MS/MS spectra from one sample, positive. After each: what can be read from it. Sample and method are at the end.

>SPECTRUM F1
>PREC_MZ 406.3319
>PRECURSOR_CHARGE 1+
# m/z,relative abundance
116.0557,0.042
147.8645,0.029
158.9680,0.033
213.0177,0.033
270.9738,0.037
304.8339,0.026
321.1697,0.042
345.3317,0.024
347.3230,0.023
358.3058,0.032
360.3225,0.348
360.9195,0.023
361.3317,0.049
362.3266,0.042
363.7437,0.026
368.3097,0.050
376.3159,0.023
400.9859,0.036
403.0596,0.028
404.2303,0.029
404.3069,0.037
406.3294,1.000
Composition C23H45NNaO3+; not identified further. This ion alone may not settle the call. Estimated probability 0.90. Retention 9.1 min.

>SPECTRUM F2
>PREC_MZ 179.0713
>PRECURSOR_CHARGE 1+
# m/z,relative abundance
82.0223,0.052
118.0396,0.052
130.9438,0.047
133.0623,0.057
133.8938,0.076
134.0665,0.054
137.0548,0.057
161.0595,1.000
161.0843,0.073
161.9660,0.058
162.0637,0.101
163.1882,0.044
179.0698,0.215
C10H11O3+; most likely C10H10O3 as [M+H]+. No structure assigned. Estimated probability 1.00. Retention 7.4 min.
Structure candidates for C10H10O3 [M+H]+, most likely first: 2-Methoxycinnamic acid, COc1ccccc1C=CC(=O)O (8%) | 3-Methoxycinnamic acid, COc1cccc(C=CC(=O)O)c1 (4%) | 4-Methoxycinnamic acid, COc1ccc(C=CC(=O)O)cc1 (3%) | not listed (85%)

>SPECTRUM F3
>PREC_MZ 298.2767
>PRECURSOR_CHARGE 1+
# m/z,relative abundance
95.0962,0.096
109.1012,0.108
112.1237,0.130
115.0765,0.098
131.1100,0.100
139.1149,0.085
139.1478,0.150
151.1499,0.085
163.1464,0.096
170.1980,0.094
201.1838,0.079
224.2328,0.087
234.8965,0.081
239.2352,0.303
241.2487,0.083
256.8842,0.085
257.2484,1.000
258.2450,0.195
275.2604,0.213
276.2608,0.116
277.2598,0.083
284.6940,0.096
Main product ions: 257.2484 C16H33O2+, 239.2352 C16H31O+, 201.1838 C12H25O2+, 139.1478 C10H19+, 109.1012 C8H13+. Composition C18H36NO2+; not identified further. Estimated probability 0.99. Retention 7.7 min.

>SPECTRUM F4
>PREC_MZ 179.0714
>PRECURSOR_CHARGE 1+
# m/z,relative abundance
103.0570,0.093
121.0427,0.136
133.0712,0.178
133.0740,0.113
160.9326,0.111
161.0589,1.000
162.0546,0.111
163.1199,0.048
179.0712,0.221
C10H11O3+; most likely C10H10O3 as [M+H]+. No structure assigned. Estimated probability 0.93. Retention 7.3 min.

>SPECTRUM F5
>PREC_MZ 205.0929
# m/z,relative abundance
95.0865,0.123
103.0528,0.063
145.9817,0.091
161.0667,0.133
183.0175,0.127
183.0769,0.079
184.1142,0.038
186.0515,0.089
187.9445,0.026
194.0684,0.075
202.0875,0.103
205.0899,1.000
No annotation. Retention 2.6 min.

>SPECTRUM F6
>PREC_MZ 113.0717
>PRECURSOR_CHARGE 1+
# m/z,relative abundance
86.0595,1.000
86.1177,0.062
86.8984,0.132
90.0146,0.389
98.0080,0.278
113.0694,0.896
C5H9N2O+; most likely C5H8N2O as [M+H]+. No structure assigned. Estimated probability 0.93. Retention 5.1 min.

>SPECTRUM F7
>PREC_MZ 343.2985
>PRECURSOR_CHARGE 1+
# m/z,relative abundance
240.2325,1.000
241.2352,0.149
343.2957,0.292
Composition C19H39N2O3+; not identified further. Estimated probability 1.00. Retention 4.7 min.

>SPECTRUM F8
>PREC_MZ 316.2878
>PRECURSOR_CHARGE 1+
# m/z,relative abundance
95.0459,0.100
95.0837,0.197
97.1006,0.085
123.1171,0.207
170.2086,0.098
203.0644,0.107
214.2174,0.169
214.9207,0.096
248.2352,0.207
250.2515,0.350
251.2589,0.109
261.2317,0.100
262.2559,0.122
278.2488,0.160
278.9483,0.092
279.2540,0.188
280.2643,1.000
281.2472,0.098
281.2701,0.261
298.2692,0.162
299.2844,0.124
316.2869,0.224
Main product ions: 280.2643 C18H34NO+, 250.2515 C17H32N+. C18H38NO3+; most likely C18H37NO3 as [M+H]+. No structure assigned. Estimated probability 0.92. Retention 4.9 min.

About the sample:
Species: Homo sapiens
Instrument: maXis
Clinical group: healthy
Material: hand skin swab
Extract: ethanol-water (1:1)
Method: C18 reverse phase, ESI positive, maXis
Dataset: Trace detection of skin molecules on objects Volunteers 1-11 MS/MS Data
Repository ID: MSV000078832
